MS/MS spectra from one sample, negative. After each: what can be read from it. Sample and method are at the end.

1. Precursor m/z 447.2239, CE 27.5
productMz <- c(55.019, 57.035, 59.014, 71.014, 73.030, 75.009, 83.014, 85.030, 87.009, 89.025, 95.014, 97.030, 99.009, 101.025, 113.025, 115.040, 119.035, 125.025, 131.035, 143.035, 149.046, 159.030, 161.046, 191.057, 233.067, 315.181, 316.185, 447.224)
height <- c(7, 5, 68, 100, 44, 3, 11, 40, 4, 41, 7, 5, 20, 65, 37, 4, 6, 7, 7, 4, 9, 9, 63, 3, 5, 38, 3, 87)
label <- c("C3H3O-", "C3H5O-", "C2H3O2-", "C3H3O2-", "C3H5O2-", NA, "C4H3O2-", "C4H5O2-", "C3H3O3-", "C3H5O3-", "C5H3O2-", "C5H5O2-", "C4H3O3-", "C4H5O3-", "C5H5O3-", NA, "C4H7O4-", "C6H5O3-", "C5H7O4-", "C6H7O4-", "C5H9O5-", "C6H7O5-", "C6H9O5-", NA, "C9H13O7-", "C16H27O6-", NA, "C21H35O10- (precursor)")
ID: C21H35O10-; most likely C21H36O10 as [M-H]-. No structure assigned.

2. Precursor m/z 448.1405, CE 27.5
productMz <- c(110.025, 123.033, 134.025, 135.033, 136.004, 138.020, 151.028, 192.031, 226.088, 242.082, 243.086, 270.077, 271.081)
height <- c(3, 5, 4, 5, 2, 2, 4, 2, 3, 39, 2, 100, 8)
label <- c(NA, NA, "C7H4NO2-", NA, NA, NA, NA, NA, NA, "C14H12NO3-", NA, "C15H12NO4-", NA)
ID: C25H22NO7-; most likely C25H23NO7 as [M-H]-. No structure assigned.

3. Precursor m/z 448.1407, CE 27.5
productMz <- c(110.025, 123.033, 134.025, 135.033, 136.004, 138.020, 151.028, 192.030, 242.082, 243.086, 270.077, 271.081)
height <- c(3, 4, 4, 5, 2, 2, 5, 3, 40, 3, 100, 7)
label <- c(NA, NA, "C7H4NO2-", NA, NA, NA, NA, NA, "C14H12NO3-", NA, "C15H12NO4-", NA)
ID: C25H22NO7-; most likely C25H23NO7 as [M-H]-. No structure assigned.

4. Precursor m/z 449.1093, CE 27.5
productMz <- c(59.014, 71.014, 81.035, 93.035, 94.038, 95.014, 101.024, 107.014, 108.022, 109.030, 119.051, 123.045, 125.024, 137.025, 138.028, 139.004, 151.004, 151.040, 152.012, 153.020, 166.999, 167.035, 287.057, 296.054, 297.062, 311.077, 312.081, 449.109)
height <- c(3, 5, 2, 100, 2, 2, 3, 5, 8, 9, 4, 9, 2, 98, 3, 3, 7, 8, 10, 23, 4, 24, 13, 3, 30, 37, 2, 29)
label <- c(NA, "C3H3O2-", NA, "C6H5O-", NA, NA, NA, NA, NA, "C6H5O2-", NA, "C7H7O2-", NA, "C7H5O3-", NA, NA, NA, "C8H7O3-", "C7H4O4-•", "C7H5O4-", NA, "C8H7O4-", "C15H11O6-", NA, "C13H13O8-", "C14H15O8-", NA, "C21H21O11- (precursor)")
ID: C21H21O11-; most likely C21H22O11 as [M-H]-. No structure assigned.

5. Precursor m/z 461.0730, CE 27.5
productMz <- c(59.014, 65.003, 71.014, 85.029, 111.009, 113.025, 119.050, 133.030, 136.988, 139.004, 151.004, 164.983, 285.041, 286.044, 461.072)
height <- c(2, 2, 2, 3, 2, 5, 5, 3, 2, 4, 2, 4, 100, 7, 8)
label <- c(NA, NA, NA, NA, NA, "C5H5O3-", "C8H7O-", NA, NA, NA, NA, NA, "C15H9O6-", NA, "C21H17O12- (precursor)")
ID: The ion is C21H17O12-. Class: Flavonoids.

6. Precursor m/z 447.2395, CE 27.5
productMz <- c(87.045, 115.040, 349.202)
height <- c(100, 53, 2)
label <- c("C4H7O2-", "C5H7O3-", NA)
ID: C25H35O7-; most likely C25H36O7 as [M-H]-. No structure assigned.

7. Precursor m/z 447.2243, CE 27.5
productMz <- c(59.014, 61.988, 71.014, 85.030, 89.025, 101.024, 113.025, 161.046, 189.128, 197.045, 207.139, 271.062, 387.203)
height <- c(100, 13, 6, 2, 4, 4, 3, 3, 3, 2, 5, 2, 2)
label <- c("C2H3O2-", NA, "C3H3O2-", NA, NA, NA, NA, NA, NA, NA, "C13H19O2-", NA, NA)
ID: The ion is C21H35O10-.

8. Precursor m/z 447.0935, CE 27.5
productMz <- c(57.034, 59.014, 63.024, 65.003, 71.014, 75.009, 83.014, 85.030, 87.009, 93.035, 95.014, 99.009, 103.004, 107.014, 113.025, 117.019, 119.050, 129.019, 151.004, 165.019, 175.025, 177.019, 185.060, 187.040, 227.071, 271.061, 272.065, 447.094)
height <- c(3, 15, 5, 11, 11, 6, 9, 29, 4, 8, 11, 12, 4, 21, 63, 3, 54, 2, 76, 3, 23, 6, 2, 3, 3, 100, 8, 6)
label <- c(NA, "C2H3O2-", "C5H3-", "C4HO-", "C3H3O2-", "C2H3O3-", "C4H3O2-", "C4H5O2-", NA, "C6H5O-", "C5H3O2-", "C4H3O3-", NA, NA, "C5H5O3-", NA, "C8H7O-", NA, NA, NA, "C6H7O6-", "C9H5O4-", NA, NA, NA, "C15H11O5-", NA, "C21H19O11- (precursor)")
ID: The ion is C21H19O11-.

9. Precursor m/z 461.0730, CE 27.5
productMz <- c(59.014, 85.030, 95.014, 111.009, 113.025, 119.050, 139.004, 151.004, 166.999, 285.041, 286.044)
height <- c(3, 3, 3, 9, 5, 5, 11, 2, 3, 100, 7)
label <- c(NA, NA, NA, "C5H3O3-", "C5H5O3-", "C8H7O-", NA, NA, NA, "C15H9O6-", NA)
ID: The ion is C21H17O12-.

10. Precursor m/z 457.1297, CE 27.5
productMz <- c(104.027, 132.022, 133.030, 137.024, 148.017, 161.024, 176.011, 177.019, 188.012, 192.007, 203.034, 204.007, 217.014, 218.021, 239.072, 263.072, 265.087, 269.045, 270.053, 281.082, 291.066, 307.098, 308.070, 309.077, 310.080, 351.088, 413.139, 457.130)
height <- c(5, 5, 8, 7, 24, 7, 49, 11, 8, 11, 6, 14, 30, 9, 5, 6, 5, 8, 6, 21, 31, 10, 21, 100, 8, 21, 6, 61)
label <- c(NA, NA, "C8H5O2-", "C7H5O3-", NA, "C9H5O3-", NA, "C9H5O4-", NA, NA, "C11H7O4-", NA, NA, NA, "C15H11O3-", "C17H11O3-", "C17H13O3-", "C15H9O5-", NA, "C17H13O4-", "C18H11O4-", "C19H15O4-", "C18H12O5-•", "C18H13O5-", NA, "C20H15O6-", "C26H21O5- (CO2 lost)", "C27H21O7- (precursor)")
ID: C27H21O7-; most likely C27H22O7 as [M-H]-. No structure assigned.

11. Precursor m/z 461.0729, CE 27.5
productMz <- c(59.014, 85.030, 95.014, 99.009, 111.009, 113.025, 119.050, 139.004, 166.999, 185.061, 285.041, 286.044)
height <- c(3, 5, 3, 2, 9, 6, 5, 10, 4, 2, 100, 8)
label <- c(NA, "C4H5O2-", NA, NA, "C5H3O3-", "C5H5O3-", "C8H7O-", NA, NA, NA, "C15H9O6-", NA)
ID: The ion is C21H17O12-.

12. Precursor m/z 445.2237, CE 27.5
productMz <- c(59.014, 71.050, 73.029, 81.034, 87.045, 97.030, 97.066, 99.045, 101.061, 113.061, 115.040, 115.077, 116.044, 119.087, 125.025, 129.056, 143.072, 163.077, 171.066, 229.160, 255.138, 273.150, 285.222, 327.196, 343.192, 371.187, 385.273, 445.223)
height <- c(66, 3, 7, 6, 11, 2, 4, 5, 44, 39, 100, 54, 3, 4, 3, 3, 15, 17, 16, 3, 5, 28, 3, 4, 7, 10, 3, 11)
label <- c("C2H3O2-", NA, "C3H5O2-", "C5H5O-", "C4H7O2-", NA, NA, "C5H7O2-", "C5H9O2-", "C6H9O2-", "C5H7O3-", "C6H11O2-", NA, "C9H11-", NA, NA, "C7H11O3-", "C10H11O2-", "C8H11O4-", NA, NA, "C17H21O3-", NA, "C21H27O3-", "C21H27O4-", "C22H27O5- (C3H6O2 lost)", NA, "C25H33O7- (precursor)")
ID: The ion is C25H33O7-.

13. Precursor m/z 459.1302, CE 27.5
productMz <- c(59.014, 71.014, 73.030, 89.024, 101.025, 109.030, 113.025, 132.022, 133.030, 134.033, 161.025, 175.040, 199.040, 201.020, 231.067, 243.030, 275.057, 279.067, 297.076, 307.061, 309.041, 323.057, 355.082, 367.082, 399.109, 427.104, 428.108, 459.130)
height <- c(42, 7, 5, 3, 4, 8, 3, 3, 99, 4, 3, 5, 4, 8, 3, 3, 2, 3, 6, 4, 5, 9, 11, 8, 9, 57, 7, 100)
label <- c("C2H3O2-", "C3H3O2-", "C3H5O2-", NA, "C4H5O3-", "C6H5O2-", NA, NA, "C8H5O2-", NA, NA, "C10H7O3-", NA, NA, NA, NA, NA, NA, NA, "C18H11O5-", "C17H9O6-", "C18H11O6-", "C19H15O7-", "C20H15O7- (C3H8O3 lost)", "C21H19O8- (C2H4O2 lost)", "C22H19O9- (CH4O lost)", NA, "C23H23O10- (precursor)")
ID: C23H23O10-; most likely C23H24O10 as [M-H]-. No structure assigned.

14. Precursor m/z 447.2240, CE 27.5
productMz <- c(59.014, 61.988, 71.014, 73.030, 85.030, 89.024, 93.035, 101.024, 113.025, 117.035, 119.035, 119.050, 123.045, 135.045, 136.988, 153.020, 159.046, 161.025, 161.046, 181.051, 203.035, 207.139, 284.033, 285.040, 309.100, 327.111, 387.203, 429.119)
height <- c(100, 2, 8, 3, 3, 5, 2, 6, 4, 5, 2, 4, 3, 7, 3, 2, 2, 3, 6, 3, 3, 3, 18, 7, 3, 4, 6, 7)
label <- c("C2H3O2-", NA, "C3H3O2-", NA, NA, "C3H5O3-", NA, "C4H5O3-", "C5H5O3-", "C8H5O-", NA, NA, NA, "C8H7O2-", NA, NA, NA, NA, "C6H9O5-", NA, NA, NA, NA, NA, NA, NA, "C19H31O8- (C2H4O2 lost)", NA)
ID: The ion is C21H35O10-.

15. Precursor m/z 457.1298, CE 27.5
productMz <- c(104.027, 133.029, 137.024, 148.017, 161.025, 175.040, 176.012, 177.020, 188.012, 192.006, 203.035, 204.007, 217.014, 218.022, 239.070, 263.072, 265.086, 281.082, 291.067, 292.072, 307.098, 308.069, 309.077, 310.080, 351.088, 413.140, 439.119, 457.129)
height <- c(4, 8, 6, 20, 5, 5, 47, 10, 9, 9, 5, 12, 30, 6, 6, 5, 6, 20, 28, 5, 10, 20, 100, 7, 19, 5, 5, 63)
label <- c(NA, "C8H5O2-", "C7H5O3-", NA, "C9H5O3-", "C10H7O3-", NA, "C9H5O4-", NA, NA, "C11H7O4-", NA, NA, NA, NA, "C17H11O3-", "C17H13O3-", "C17H13O4-", "C18H11O4-", NA, "C19H15O4-", "C18H12O5-•", "C18H13O5-", NA, "C20H15O6-", "C26H21O5- (CO2 lost)", "C27H19O6- (H2O lost)", "C27H21O7- (precursor)")
ID: C27H21O7-; most likely C27H22O7 as [M-H]-. No structure assigned.

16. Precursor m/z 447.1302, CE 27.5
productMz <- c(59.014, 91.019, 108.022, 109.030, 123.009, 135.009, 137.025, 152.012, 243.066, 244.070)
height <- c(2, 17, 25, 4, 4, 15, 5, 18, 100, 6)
label <- c(NA, NA, "C6H4O2-•", "C6H5O2-", NA, NA, "C7H5O3-", "C7H4O4-•", "C14H11O4-", NA)
ID: C22H23O10-; most likely C22H24O10 as [M-H]-. No structure assigned.

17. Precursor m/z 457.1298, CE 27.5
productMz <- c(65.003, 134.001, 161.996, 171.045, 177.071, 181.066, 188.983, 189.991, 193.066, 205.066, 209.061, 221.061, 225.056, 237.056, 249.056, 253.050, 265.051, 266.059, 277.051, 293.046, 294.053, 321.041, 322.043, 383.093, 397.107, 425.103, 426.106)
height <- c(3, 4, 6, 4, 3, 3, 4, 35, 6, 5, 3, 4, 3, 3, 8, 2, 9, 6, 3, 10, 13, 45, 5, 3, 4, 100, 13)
label <- c(NA, NA, NA, "C11H7O2-", NA, NA, NA, NA, "C14H9O-", "C15H9O-", NA, "C15H9O2-", NA, NA, "C16H9O3-", NA, "C16H9O4-", NA, NA, "C17H9O5-", "C17H10O5-•", NA, NA, NA, "C25H17O5- (C2H4O2 lost)", "C26H17O6- (CH4O lost)", NA)
ID: C27H21O7-; most likely C27H22O7 as [M-H]-. No structure assigned.

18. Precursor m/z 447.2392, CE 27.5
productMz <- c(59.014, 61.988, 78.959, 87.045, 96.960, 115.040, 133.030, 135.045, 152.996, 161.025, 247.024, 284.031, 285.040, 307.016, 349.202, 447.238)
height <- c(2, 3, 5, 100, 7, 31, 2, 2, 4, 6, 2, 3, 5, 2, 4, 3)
label <- c(NA, NA, NA, "C4H7O2-", NA, "C5H7O3-", NA, NA, NA, "C9H5O3-", NA, NA, NA, NA, NA, "C25H35O7- (precursor)")
ID: C25H35O7-; most likely C25H36O7 as [M-H]-. No structure assigned.

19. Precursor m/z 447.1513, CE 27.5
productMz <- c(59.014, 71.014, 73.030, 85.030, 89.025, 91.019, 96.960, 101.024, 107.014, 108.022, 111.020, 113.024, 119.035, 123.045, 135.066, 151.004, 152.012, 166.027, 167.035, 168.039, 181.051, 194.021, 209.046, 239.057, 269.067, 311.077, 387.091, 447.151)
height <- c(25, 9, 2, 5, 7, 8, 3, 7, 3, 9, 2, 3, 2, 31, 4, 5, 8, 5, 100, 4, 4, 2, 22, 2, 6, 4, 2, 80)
label <- c("C2H3O2-", "C3H3O2-", NA, "C4H5O2-", "C3H5O3-", NA, NA, "C4H5O3-", NA, NA, NA, NA, NA, "C7H7O2-", NA, NA, NA, NA, "C8H7O4-", NA, "C9H9O4-", NA, "C10H9O5-", NA, "C12H13O7-", NA, NA, "C19H27O12- (precursor)")
ID: The ion is C19H27O12-.

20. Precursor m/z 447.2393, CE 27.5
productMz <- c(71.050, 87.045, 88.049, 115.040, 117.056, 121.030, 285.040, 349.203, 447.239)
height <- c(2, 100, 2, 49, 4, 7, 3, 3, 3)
label <- c(NA, "C4H7O2-", NA, "C5H7O3-", "C5H9O3-", "C7H5O2-", NA, NA, "C25H35O7- (precursor)")
ID: C25H35O7-; most likely C25H36O7 as [M-H]-. No structure assigned.

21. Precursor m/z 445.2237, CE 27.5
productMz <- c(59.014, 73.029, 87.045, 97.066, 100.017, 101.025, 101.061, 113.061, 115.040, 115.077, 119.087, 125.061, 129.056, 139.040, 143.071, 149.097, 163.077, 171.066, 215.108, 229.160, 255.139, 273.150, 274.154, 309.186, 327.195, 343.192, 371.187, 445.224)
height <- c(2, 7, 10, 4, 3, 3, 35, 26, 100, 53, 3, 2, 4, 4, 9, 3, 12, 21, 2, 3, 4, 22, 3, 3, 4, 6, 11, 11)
label <- c(NA, "C3H5O2-", "C4H7O2-", NA, NA, NA, "C5H9O2-", "C6H9O2-", "C5H7O3-", "C6H11O2-", NA, NA, "C6H9O3-", "C7H7O3-", "C7H11O3-", NA, "C10H11O2-", "C8H11O4-", NA, NA, NA, "C17H21O3-", NA, NA, NA, "C21H27O4-", "C22H27O5- (C3H6O2 lost)", "C25H33O7- (precursor)")
ID: The ion is C25H33O7-.

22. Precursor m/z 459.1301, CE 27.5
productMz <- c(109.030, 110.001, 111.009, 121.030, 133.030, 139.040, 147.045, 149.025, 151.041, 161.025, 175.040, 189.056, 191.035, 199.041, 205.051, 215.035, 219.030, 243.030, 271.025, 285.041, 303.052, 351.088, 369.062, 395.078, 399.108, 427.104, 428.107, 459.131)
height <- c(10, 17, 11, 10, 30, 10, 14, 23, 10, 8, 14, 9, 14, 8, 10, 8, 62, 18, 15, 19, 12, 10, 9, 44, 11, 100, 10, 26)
label <- c("C6H5O2-", NA, "C5H3O3-", "C7H5O2-", "C8H5O2-", "C7H7O3-", "C9H7O2-", "C8H5O3-", "C8H7O3-", "C9H5O3-", "C10H7O3-", "C11H9O3-", "C10H7O4-", "C12H7O3-", "C11H9O4-", "C12H7O4-", "C11H7O5-", "C13H7O5-", NA, "C15H9O6-", "C15H11O7-", "C20H15O6-", "C19H13O8- (C4H10O2 lost)", "C21H15O8- (C2H8O2 lost)", "C21H19O8- (C2H4O2 lost)", "C22H19O9- (CH4O lost)", NA, "C23H23O10- (precursor)")
ID: The ion is C23H23O10-.

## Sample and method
Study organism: Scutellaria barbata
MS platform: Q Exactive
Dataset: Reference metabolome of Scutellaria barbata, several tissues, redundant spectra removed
